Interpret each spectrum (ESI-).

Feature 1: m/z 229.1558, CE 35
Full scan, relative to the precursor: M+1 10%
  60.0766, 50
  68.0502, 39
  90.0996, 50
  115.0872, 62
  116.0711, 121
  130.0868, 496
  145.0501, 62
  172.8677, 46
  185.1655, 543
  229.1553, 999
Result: Likely formula C11H22N2O3 ([M-H]-, ion C11H21N2O3-). Class: Carboxylic acids and derivatives. Confidence 0.98. Eluted at 2.5 min.
Assigned peaks: 68.0502: C4H6N- | 115.0872: C5H11N2O- | 116.0711: C5H10NO2- | 130.0868: C6H12NO2- (loss of C5H9NO) | 185.1655: C10H21N2O- (loss of CO2) | 229.1553: C11H21N2O3- (precursor)
Candidates for C11H22N2O3 [M-H]-, with the chance of each: Valylleucine, CC(C)CC(NC(=O)C(N)C(C)C)C(=O)O 24% | ValylIsoleucine, CCC(C)C(NC(=O)C(N)C(C)C)C(=O)O 15% | Leucylvaline, CC(C)CC(N)C(=O)NC(C(=O)O)C(C)C 3% | not listed 58%

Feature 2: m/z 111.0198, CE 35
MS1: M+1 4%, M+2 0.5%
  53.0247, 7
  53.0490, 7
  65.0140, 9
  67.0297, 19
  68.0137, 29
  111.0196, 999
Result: The ion is C4H3N2O2-. Confidence 1.00. Eluted at 1.8 min.
Assigned peaks: 65.0140: C3HN2- (loss of CH2O2) | 67.0297: C3H3N2- (loss of CO2) | 68.0137: C3H2NO- (loss of HNCO) | 111.0196: C4H3N2O2- (precursor)

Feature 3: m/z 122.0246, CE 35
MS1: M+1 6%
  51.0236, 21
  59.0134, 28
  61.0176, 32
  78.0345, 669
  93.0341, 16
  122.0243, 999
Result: The ion is C6H4NO2-. Confidence 0.93. Eluted at 2.5 min.
Assigned peaks: 78.0345: C5H4N- (loss of CO2) | 122.0243: C6H4NO2- (precursor)

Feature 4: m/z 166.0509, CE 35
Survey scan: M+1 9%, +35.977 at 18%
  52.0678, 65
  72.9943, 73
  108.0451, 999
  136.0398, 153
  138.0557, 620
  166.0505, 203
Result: The ion is C8H8NO3-. Class: Pyridines and derivatives. Confidence 1.00. Eluted at 1.8 min.
Assigned peaks: 108.0451: C6H6NO- (loss of C2H2O2) | 136.0398: C7H6NO2- (loss of CH2O) | 138.0557: C7H8NO2- (loss of CO) | 166.0505: C8H8NO3- (precursor)

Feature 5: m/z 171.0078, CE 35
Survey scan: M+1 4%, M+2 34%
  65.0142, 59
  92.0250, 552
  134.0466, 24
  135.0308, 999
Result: The ion is C5H4ClN4O-. Confidence 1.00. Eluted at 2.4 min.
Assigned peaks: 65.0142: C3HN2- | 92.0250: C4H2N3- (loss of CH2ClNO) | 135.0308: C5H3N4O- (loss of HCl)
Candidates for C5H4N4O [M+Cl]-, with the chance of each: Hypoxanthine, Oc1ncnc2nc[nH]c12 30% | not listed 70%

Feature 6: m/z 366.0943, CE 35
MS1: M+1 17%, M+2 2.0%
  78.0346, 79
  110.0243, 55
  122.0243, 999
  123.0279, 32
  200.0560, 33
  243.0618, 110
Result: Ion C15H16N3O8-; neutral C15H17N3O8, RDBE 9; structure open. Eluted at 2.4 min.
Assigned peaks: 78.0346: C5H4N- | 110.0243: C5H4NO2- | 122.0243: C6H4NO2- | 243.0618: C9H11N2O6-

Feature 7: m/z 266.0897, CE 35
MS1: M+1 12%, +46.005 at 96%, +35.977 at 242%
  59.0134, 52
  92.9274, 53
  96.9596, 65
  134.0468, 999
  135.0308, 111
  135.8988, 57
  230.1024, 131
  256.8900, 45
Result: Likely formula C10H13N5O4 ([M-H]-, ion C10H12N5O4-). Confidence 0.98. Eluted at 2.6 min.
Assigned peaks: 59.0134: C2H3O2- | 134.0468: C5H4N5- | 135.0308: C5H3N4O-
Candidates for C10H13N5O4 [M-H]-, with the chance of each: Adenosine, Nc1ncnc2c1ncn2C1OC(CO)C(O)C1O 20% | Nc1ncnc2c1ncn2C(CO)OC(C=O)CO 6% | not listed 74%

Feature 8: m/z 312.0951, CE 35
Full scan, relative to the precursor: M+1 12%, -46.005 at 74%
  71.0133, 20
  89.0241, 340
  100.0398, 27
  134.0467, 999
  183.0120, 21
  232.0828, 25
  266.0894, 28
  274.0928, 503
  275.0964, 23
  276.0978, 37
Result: The ion is C11H14N5O6-. Confidence 0.97. Eluted at 2.7 min.
Assigned peaks: 89.0241: C3H5O3- | 134.0467: C5H4N5-

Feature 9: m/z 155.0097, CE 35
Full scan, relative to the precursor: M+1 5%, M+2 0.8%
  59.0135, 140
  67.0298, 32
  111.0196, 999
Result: Likely formula C5H4N2O4 ([M-H]-, ion C5H3N2O4-). Confidence 0.97. Eluted at 2.5 min.
Assigned peaks: 59.0135: C2H3O2- (loss of C3N2O2) | 111.0196: C4H3N2O2- (loss of CO2)
Candidates for C5H4N2O4 [M-H]-, with the chance of each: Orotic acid, O=C(O)c1cc(O)nc(O)n1 15% | not listed 85%

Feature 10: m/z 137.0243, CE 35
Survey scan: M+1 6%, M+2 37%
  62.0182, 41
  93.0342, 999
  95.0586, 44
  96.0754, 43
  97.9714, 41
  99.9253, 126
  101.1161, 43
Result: Likely formula C7H6O3 ([M-H]-, ion C7H5O3-). Confidence 0.98. Eluted at 1.5 min.
Assigned peaks: 93.0342: C6H5O- (loss of CO2)
Candidates for C7H6O3 [M-H]-, with the chance of each: Salicylic acid, O=C(O)c1ccccc1O 45% | 4-Hydroxybenzoic acid, O=C(O)c1ccc(O)cc1 4% | 3-hydroxybenzoic acid, O=C(O)c1cccc(O)c1 4% | not listed 47%

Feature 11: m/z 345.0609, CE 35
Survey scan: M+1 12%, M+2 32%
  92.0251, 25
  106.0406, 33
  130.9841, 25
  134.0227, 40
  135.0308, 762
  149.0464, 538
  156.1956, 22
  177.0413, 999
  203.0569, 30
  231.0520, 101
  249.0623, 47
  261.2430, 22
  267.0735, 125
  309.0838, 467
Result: Likely formula C12H14N4O6 ([M+Cl]-, ion C12H14ClN4O6-). Confidence 0.98. Eluted at 1.7 min.
Assigned peaks: 135.0308: C5H3N4O- | 149.0464: C6H5N4O- | 177.0413: C7H5N4O2- | 231.0520: C10H7N4O3- | 249.0623: C10H9N4O4- (loss of C2H5ClO2) | 309.0838: C12H13N4O6- (loss of HCl)
Candidates for C12H14N4O6 [M+Cl]-, with the chance of each: CC(=O)OCC1OC(n2cnc3c(=O)[nH]cnc32)C(O)C1O 10% | not listed 90%

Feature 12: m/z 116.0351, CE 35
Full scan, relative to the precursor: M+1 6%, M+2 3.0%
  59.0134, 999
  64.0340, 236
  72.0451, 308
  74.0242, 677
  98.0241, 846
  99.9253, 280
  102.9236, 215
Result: Likely formula C4H7NO3 ([M-H]-, ion C4H6NO3-). Confidence 0.97. Eluted at 2.4 min.
Assigned peaks: 59.0134: C2H3O2- (loss of C2H3NO) | 72.0451: C3H6NO- (loss of CO2) | 74.0242: C2H4NO2- (loss of C2H2O) | 98.0241: C4H4NO2- (loss of H2O)

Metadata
Sample origin: Vibrio cholerae
Instrument: Thermo Fusion Orbitrap
Run details: material: bacterial cells; method: hilic neg; strain: N16961 background
Project: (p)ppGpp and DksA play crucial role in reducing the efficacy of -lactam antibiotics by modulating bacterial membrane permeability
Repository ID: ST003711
